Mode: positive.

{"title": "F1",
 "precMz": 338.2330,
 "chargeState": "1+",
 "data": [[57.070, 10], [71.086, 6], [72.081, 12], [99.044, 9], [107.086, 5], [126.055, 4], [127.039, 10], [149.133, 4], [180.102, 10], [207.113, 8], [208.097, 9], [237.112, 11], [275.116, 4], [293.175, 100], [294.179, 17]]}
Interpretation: Composition C19H32NO4+; not identified further. (p = 0.93). It comes off at 322 s.
Assigned peaks: 293.175 = C17H25O4+ (C2H7N lost); 237.112 = C13H17O4+ (C6H15N lost); 208.097 = C11H14NO3+ (C8H18O lost); 180.102 = C10H14NO2+ (C9H18O2 lost); 149.133 = C11H17+ (C8H15NO4 lost); 127.039 = C6H7O3+; 107.086 = C8H11+; 99.044 = C5H7O2+; 71.086 = C5H11+; 57.070 = C4H9+

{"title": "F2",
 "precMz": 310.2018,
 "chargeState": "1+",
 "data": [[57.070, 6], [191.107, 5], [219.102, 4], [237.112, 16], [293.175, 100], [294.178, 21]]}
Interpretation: Composition C17H28NO4+; not identified further. Possibly formed in the source. (p = 1.00). It comes off at 323 s.
Assigned peaks: 293.175 = C17H25O4+ (NH3 lost); 237.112 = C13H17O4+ (C4H11N lost); 191.107 = C12H15O2+ (C5H13NO2 lost); 57.070 = C4H9+

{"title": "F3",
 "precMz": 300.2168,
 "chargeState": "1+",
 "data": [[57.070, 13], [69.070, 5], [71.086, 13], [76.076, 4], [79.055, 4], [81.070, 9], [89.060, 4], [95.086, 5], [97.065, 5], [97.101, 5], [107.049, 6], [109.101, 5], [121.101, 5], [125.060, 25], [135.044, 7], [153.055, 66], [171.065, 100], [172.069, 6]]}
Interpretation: Ion C16H30NO4+, likely [M+NH4]+ of C16H26O4; structure open. (p = 0.98). It comes off at 323 s.
Assigned peaks: 171.065 = C8H11O4+ (C8H19N lost); 153.055 = C8H9O3+ (C8H21NO lost); 135.044 = C8H7O2+ (C8H23NO2 lost); 125.060 = C7H9O2+ (C9H21NO2 lost); 121.101 = C9H13+ (C7H17NO4 lost); 109.101 = C8H13+ (C8H17NO4 lost); 107.049 = C7H7O+ (C9H23NO3 lost); 97.101 = C7H13+; 97.065 = C6H9O+; 95.086 = C7H11+; 81.070 = C6H9+; 79.055 = C6H7+; 71.086 = C5H11+; 69.070 = C5H9+; 57.070 = C4H9+

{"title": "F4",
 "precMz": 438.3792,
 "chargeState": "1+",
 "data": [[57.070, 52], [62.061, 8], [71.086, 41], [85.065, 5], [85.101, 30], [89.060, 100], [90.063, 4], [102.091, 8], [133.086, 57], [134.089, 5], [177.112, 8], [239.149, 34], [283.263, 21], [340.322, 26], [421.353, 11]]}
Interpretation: Composition C23H52NO6+; not identified further. Likely class: Organooxygen compounds. (p = 1.00). It comes off at 325 s.
Assigned peaks: 421.353 = C23H49O6+ (NH3 lost); 340.322 = C21H42NO2+ (C2H10O4 lost); 239.149 = C10H23O6+ (C13H29N lost); 85.101 = C6H13+; 85.065 = C5H9O+; 71.086 = C5H11+; 57.070 = C4H9+

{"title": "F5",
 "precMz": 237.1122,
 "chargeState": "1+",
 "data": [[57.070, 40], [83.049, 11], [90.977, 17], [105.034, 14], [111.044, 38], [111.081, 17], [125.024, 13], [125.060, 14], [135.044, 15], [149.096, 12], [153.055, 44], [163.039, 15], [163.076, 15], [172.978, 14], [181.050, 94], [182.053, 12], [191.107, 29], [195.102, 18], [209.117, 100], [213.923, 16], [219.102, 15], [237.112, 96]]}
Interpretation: Composition C13H17O4+; not identified further. (p = 0.99). It comes off at 325 s.
Assigned peaks: 237.112 = C13H17O4+ (precursor); 219.102 = C13H15O3+ (H2O lost); 209.117 = C12H17O3+ (CO lost); 195.102 = C11H15O3+ (C2H2O lost); 191.107 = C12H15O2+ (CH2O2 lost); 181.050 = C9H9O4+ (C4H8 lost); 163.076 = C10H11O2+ (C3H6O2 lost); 163.039 = C9H7O3+ (C4H10O lost); 153.055 = C8H9O3+ (C5H8O lost); 149.096 = C10H13O+ (C3H4O3 lost); 135.044 = C8H7O2+ (C5H10O2 lost); 125.060 = C7H9O2+ (C6H8O2 lost); 125.024 = C6H5O3+ (C7H12O lost); 111.081 = C7H11O+ (C6H6O3 lost); 111.044 = C6H7O2+ (C7H10O2 lost); 105.034 = C7H5O+ (C6H12O3 lost); 83.049 = C5H7O+ (C8H10O3 lost); 57.070 = C4H9+ (C9H8O4 lost)

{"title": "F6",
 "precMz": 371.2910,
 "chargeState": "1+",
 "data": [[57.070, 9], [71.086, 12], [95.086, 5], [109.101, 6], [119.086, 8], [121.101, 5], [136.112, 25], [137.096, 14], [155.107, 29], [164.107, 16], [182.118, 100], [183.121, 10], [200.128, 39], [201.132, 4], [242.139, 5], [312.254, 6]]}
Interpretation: Ion C20H39N2O4+, likely [M+NH4]+ of C20H35NO4; structure open. (p = 0.97). It comes off at 327 s.
Assigned peaks: 312.254 = C18H34NO3+ (C2H5NO lost); 242.139 = C12H20NO4+ (C8H19N lost); 200.128 = C10H18NO3+ (C10H21NO lost); 182.118 = C10H16NO2+ (C10H23NO2 lost); 164.107 = C10H14NO+; 155.107 = C9H15O2+; 137.096 = C9H13O+; 136.112 = C9H14N+; 121.101 = C9H13+; 119.086 = C9H11+; 109.101 = C8H13+; 95.086 = C7H11+; 71.086 = C5H11+; 57.070 = C4H9+

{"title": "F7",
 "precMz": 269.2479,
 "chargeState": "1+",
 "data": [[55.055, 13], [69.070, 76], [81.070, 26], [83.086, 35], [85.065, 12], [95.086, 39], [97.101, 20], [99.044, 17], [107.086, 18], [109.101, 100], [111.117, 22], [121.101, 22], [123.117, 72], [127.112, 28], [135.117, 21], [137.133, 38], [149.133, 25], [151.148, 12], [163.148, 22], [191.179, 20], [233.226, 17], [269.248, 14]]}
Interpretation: Composition C17H33O2+; not identified further. (p = 1.00). It comes off at 328 s.
Assigned peaks: 269.248 = C17H33O2+ (precursor); 233.226 = C17H29+ (2 H2O lost); 191.179 = C14H23+ (C3H10O2 lost); 151.148 = C11H19+ (C6H14O2 lost); 137.133 = C10H17+ (C7H16O2 lost); 135.117 = C10H15+ (C7H18O2 lost); 127.112 = C8H15O+ (C9H18O lost); 123.117 = C9H15+ (C8H18O2 lost); 121.101 = C9H13+ (C8H20O2 lost); 111.117 = C8H15+ (C9H18O2 lost); 109.101 = C8H13+ (C9H20O2 lost); 107.086 = C8H11+ (C9H22O2 lost); 99.044 = C5H7O2+ (C12H26 lost); 97.101 = C7H13+ (C10H20O2 lost); 95.086 = C7H11+ (C10H22O2 lost); 85.065 = C5H9O+ (C12H24O lost); 83.086 = C6H11+ (C11H22O2 lost); 81.070 = C6H9+ (C11H24O2 lost); 69.070 = C5H9+; 55.055 = C4H7+

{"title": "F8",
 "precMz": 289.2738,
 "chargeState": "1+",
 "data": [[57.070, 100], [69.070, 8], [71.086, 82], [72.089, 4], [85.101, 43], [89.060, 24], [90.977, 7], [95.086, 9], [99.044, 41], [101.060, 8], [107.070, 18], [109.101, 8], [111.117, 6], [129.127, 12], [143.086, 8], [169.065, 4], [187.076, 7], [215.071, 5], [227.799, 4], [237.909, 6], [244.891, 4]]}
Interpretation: Ion C17H37O3+, likely [M+H]+ of C17H36O3; structure open. Likely class: Organooxygen compounds. (p = 0.98). It comes off at 328 s.
Structure candidates for C17H36O3 [M+H]+, most likely first: 2-(2-tridecoxyethoxy)ethanol, CCCCCCCCCCCCCOCCOCCO, p=49%; 2-[2-(11-methyldodecoxy)ethoxy]ethanol, CC(C)CCCCCCCCCCOCCOCCO, p=6%; CCC(C)CCCCCCCCCOCCOCCO (in silico), p=3%; something else, p=42%
Assigned peaks: 129.127 = C8H17O+ (C9H20O2 lost); 111.117 = C8H15+ (C9H22O3 lost); 109.101 = C8H13+ (C9H24O3 lost); 107.070 = C4H11O3+ (C13H26 lost); 101.060 = C5H9O2+ (C12H28O lost); 95.086 = C7H11+ (C10H26O3 lost); 85.101 = C6H13+; 71.086 = C5H11+; 69.070 = C5H9+; 57.070 = C4H9+

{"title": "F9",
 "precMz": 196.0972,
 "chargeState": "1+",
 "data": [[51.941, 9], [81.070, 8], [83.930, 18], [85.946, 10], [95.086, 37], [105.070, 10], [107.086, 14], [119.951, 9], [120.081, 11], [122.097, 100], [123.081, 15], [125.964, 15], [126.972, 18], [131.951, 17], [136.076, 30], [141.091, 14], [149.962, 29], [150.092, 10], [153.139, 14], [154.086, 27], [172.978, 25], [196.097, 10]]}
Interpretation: Composition C10H14NO3+; not identified further. (p = 1.00). It comes off at 331 s.
Structure candidates, most likely first: kainic acid, C=C(C)C1CNC(C(=O)O)C1CC(=O)O as [M+H-H2O]+, p=7%; O=CNC(CC1C=CCC=C1)C(=O)O as [M+H]+ (in silico), p=4%; something else, p=89%
Assigned peaks: 196.097 = C10H14NO3+ (precursor); 154.086 = C8H12NO2+ (C2H2O lost); 150.092 = C9H12NO+ (CH2O2 lost); 141.091 = C8H13O2+ (C2HNO lost); 136.076 = C8H10NO+ (C2H4O2 lost); 123.081 = C8H11O+ (C2H3NO2 lost); 122.097 = C8H12N+ (C2H2O3 lost); 120.081 = C8H10N+ (C2H4O3 lost); 107.086 = C8H11+ (C2H3NO3 lost); 105.070 = C8H9+ (C2H5NO3 lost); 95.086 = C7H11+ (C3H3NO3 lost); 81.070 = C6H9+ (C4H5NO3 lost)

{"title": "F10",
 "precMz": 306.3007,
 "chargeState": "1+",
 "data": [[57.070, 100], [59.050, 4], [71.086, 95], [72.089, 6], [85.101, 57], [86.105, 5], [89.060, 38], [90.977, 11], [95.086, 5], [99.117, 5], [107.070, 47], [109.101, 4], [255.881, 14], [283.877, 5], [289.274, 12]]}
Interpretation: Ion C17H40NO3+, likely [M+NH4]+ of C17H36O3; structure open. (p = 0.96). It comes off at 332 s.
Structure candidates for C17H36O3 [M+NH4]+, most likely first: 2-(2-tridecoxyethoxy)ethanol, CCCCCCCCCCCCCOCCOCCO, p=16%; something else, p=84%
Assigned peaks: 289.274 = C17H37O3+ (NH3 lost); 109.101 = C8H13+ (C9H27NO3 lost); 107.070 = C4H11O3+ (C13H29N lost); 99.117 = C7H15+; 95.086 = C7H11+; 85.101 = C6H13+; 71.086 = C5H11+; 59.050 = C3H7O+; 57.070 = C4H9+

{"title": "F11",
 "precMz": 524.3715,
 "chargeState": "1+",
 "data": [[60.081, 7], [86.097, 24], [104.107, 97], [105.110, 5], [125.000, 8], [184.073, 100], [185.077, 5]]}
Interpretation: Lipid: LPC 18:0 (C26H54NO7P, [M+H]+). It comes off at 333 s.
Assigned peaks: 184.073 = C5H15NO4P+; 125.000 = C2H6O4P+; 104.107 = C5H14NO+; 86.097 = C5H12N+; 60.081 = C3H10N+

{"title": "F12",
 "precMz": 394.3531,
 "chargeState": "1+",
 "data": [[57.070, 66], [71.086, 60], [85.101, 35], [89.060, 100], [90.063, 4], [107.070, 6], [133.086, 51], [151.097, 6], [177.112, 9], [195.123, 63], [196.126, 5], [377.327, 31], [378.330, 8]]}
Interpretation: Ion C21H48NO5+, likely [M+NH4]+ of C21H44O5; structure open. Likely class: Organooxygen compounds. (p = 0.99). It comes off at 333 s.
Structure candidates for C21H44O5 [M+NH4]+, most likely first: 2-[2-[2-(2-tridecoxyethoxy)ethoxy]ethoxy]ethanol, CCCCCCCCCCCCCOCCOCCOCCOCCO, p=30%; 2-[2-[2-[2-(11-methyldodecoxy)ethoxy]ethoxy]ethoxy]ethanol, CC(C)CCCCCCCCCCOCCOCCOCCOCCO, p=5%; something else, p=65%
Assigned peaks: 377.327 = C21H45O5+ (NH3 lost); 195.123 = C8H19O5+ (C13H29N lost); 151.097 = C6H15O4+; 107.070 = C4H11O3+; 85.101 = C6H13+; 71.086 = C5H11+; 57.070 = C4H9+

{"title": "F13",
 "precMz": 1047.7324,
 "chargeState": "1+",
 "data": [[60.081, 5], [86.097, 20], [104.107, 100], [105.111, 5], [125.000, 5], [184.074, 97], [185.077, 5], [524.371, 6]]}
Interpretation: Composition C52H109N2O14P2+; not identified further. (p = 0.99). It comes off at 334 s.
Assigned peaks: 184.074 = C5H15NO4P+; 125.000 = C2H6O4P+; 104.107 = C5H14NO+; 86.097 = C5H12N+; 60.081 = C3H10N+

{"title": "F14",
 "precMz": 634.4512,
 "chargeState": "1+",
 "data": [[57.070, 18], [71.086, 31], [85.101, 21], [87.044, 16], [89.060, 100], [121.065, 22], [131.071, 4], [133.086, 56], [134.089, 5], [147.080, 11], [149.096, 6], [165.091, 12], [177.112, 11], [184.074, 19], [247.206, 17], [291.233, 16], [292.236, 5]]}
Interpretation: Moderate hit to Nonoxynol-9, CCCCCCCCCc1ccc(OCCOCCOCCOCCOCCOCCOCCOCCOCCO)cc1; C33H60O10 as [M+NH4]+. The formula is firmer than the structure. Class: Benzenoids / Phenol ethers. It comes off at 335 s.
Assigned peaks: 291.233 = C19H31O2+; 247.206 = C17H27O+; 177.112 = C8H17O4+; 165.091 = C10H13O2+; 149.096 = C10H13O+; 147.080 = C10H11O+; 133.086 = C6H13O3+; 131.071 = C6H11O3+; 121.065 = C8H9O+; 89.060 = C4H9O2+; 87.044 = C4H7O2+; 85.101 = C6H13+; 71.086 = C5H11+; 57.070 = C4H9+

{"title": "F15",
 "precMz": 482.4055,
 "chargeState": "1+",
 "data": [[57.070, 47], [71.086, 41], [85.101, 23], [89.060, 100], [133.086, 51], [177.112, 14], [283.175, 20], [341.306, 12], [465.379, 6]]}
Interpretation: Ion C25H56NO7+, likely [M+NH4]+ of C25H52O7; structure open. Likely class: Organooxygen compounds. (p = 1.00). It comes off at 336 s.
Structure candidates for C25H52O7 [M+NH4]+, most likely first: CCCCCCCCCCCCCOCCOCCOCCOCCOCCOCCO, p=30%; CC(C)CCCCCCCCCCOCCOCCOCCOCCOCCOCCO, p=11%; something else, p=59%
Assigned peaks: 465.379 = C25H53O7+ (NH3 lost); 283.175 = C12H27O7+ (C13H29N lost); 85.101 = C6H13+; 71.086 = C5H11+; 57.070 = C4H9+

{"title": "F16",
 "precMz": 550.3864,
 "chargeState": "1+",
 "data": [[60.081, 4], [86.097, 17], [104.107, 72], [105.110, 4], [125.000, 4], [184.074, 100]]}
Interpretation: LPC 20:1, C28H56NO7P, [M+H]+; lysophosphatidylcholine by its class-specific fragments. It comes off at 336 s.
Assigned peaks: 184.074 = C5H15NO4P+; 125.000 = C2H6O4P+; 104.107 = C5H14NO+; 86.097 = C5H12N+; 60.081 = C3H10N+

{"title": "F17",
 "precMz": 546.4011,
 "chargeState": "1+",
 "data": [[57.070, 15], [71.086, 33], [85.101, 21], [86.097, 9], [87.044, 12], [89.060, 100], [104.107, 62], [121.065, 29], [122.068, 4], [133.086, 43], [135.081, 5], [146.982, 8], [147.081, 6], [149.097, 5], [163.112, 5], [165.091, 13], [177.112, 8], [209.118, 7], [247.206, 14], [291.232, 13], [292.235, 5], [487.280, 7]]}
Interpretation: Tentative composition C29H56NO8+. (p = 0.76). It comes off at 338 s.
Assigned peaks: 291.232 = C19H31O2+; 247.206 = C17H27O+; 209.118 = C12H17O3+; 165.091 = C10H13O2+; 163.112 = C11H15O+; 149.097 = C10H13O+; 147.081 = C10H11O+; 135.081 = C9H11O+; 121.065 = C8H9O+; 87.044 = C4H7O2+; 85.101 = C6H13+; 71.086 = C5H11+; 57.070 = C4H9+

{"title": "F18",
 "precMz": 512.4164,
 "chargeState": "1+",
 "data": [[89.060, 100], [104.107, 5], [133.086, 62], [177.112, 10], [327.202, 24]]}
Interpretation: Ion C26H58NO8+, likely [M+NH4]+ of C26H54O8; structure open. Likely class: Organooxygen compounds. (p = 0.96). It comes off at 341 s.
Structure candidates for C26H54O8 [M+NH4]+, most likely first: Dodecylheptaglycol, CCCCCCCCCCCCOCCOCCOCCOCCOCCOCCOCCO, p=30%; CCCCCCCCCCC(C)OCCOCCOCCOCCOCCOCCOCCO (in silico), p=5%; something else, p=65%
Assigned peaks: 327.202 = C14H31O8+ (C12H27N lost); 177.112 = C8H17O4+; 133.086 = C6H13O3+; 89.060 = C4H9O2+

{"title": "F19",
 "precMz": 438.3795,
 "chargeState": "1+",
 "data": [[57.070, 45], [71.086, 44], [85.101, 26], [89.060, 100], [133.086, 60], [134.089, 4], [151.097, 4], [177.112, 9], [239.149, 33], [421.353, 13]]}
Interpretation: Ion C23H52NO6+, likely [M+NH4]+ of C23H48O6; structure open. Likely class: Organooxygen compounds. (p = 0.99). It comes off at 346 s.
Structure candidates for C23H48O6 [M+NH4]+, most likely first: 2-[2-[2-[2-(2-tridecoxyethoxy)ethoxy]ethoxy]ethoxy]ethanol, CCCCCCCCCCCCCOCCOCCOCCOCCOCCO, p=30%; something else, p=70%
Assigned peaks: 421.353 = C23H49O6+ (NH3 lost); 239.149 = C10H23O6+ (C13H29N lost); 151.097 = C6H15O4+; 85.101 = C6H13+; 71.086 = C5H11+; 57.070 = C4H9+

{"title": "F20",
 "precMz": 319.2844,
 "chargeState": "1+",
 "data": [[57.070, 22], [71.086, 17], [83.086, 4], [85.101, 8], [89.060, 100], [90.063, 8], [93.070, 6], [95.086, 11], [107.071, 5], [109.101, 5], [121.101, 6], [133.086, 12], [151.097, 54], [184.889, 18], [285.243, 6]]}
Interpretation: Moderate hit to Triethylene Glycol Monododecyl Ether, C(O)COCCOCCOCCCCCCCCCCCC; C18H38O4 as [M+H]+. The formula is firmer than the structure. Chain isomers are possible. It comes off at 347 s.
Assigned peaks: 151.097 = C6H15O4+ (C12H24 lost); 107.071 = C4H11O3+; 85.101 = C6H13+; 71.086 = C5H11+; 57.070 = C4H9+

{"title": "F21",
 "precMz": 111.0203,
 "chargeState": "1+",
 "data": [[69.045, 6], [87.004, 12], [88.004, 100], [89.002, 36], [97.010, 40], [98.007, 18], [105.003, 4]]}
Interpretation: Unknown. It comes off at 349 s.

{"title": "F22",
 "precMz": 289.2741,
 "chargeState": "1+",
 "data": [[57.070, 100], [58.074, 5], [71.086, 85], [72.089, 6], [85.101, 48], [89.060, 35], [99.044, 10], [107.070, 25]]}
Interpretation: Ion C17H37O3+, likely [M+H]+ of C17H36O3; structure open. Likely class: Organooxygen compounds. (p = 0.99). It comes off at 350 s.
Structure candidates for C17H36O3 [M+H]+, most likely first: 2-(2-tridecoxyethoxy)ethanol, CCCCCCCCCCCCCOCCOCCO, p=27%; something else, p=73%
Assigned peaks: 107.070 = C4H11O3+ (C13H26 lost); 85.101 = C6H13+; 71.086 = C5H11+; 57.070 = C4H9+

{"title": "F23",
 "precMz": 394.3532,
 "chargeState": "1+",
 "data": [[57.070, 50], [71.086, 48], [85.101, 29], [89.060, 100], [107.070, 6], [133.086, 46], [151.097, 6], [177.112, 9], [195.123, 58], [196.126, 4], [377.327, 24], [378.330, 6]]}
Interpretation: Ion C21H48NO5+, likely [M+NH4]+ of C21H44O5; structure open. Likely class: Organooxygen compounds. (p = 0.99). It comes off at 354 s.
Structure candidates for C21H44O5 [M+NH4]+, most likely first: 2-[2-[2-(2-tridecoxyethoxy)ethoxy]ethoxy]ethanol, CCCCCCCCCCCCCOCCOCCOCCOCCO, p=30%; 2-[2-[2-[2-(11-methyldodecoxy)ethoxy]ethoxy]ethoxy]ethanol, CC(C)CCCCCCCCCCOCCOCCOCCOCCO, p=5%; something else, p=65%
Assigned peaks: 377.327 = C21H45O5+ (NH3 lost); 195.123 = C8H19O5+ (C13H29N lost); 151.097 = C6H15O4+; 107.070 = C4H11O3+; 85.101 = C6H13+; 71.086 = C5H11+; 57.070 = C4H9+

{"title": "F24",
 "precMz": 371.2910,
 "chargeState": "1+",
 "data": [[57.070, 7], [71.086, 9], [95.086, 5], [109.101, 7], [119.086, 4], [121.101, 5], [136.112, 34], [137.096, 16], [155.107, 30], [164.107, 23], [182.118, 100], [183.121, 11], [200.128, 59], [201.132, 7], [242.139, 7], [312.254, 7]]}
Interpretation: Ion C20H39N2O4+, likely [M+NH4]+ of C20H35NO4; structure open. Likely class: Fatty Acyls. (p = 0.99). It comes off at 356 s.
Assigned peaks: 312.254 = C18H34NO3+ (C2H5NO lost); 242.139 = C12H20NO4+ (C8H19N lost); 200.128 = C10H18NO3+ (C10H21NO lost); 182.118 = C10H16NO2+ (C10H23NO2 lost); 164.107 = C10H14NO+; 155.107 = C9H15O2+; 137.096 = C9H13O+; 136.112 = C9H14N+; 121.101 = C9H13+; 119.086 = C9H11+; 109.101 = C8H13+; 95.086 = C7H11+; 71.086 = C5H11+; 57.070 = C4H9+

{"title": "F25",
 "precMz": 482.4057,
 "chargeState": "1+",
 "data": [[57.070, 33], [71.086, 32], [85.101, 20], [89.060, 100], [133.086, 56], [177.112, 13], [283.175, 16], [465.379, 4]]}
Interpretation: Ion C25H56NO7+, likely [M+NH4]+ of C25H52O7; structure open. (p = 1.00). It comes off at 357 s.
Structure candidates for C25H52O7 [M+NH4]+, most likely first: CCCCCCCCCCCCCOCCOCCOCCOCCOCCOCCO, p=30%; CC(C)CCCCCCCCCCOCCOCCOCCOCCOCCOCCO, p=11%; something else, p=59%
Assigned peaks: 465.379 = C25H53O7+ (NH3 lost); 283.175 = C12H27O7+ (C13H29N lost); 85.101 = C6H13+; 71.086 = C5H11+; 57.070 = C4H9+

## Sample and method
Source: Mus musculus
MS platform: Q Exactive
This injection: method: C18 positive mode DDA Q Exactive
Data set: Maternal Infant Mouse Antibiotics
Accession: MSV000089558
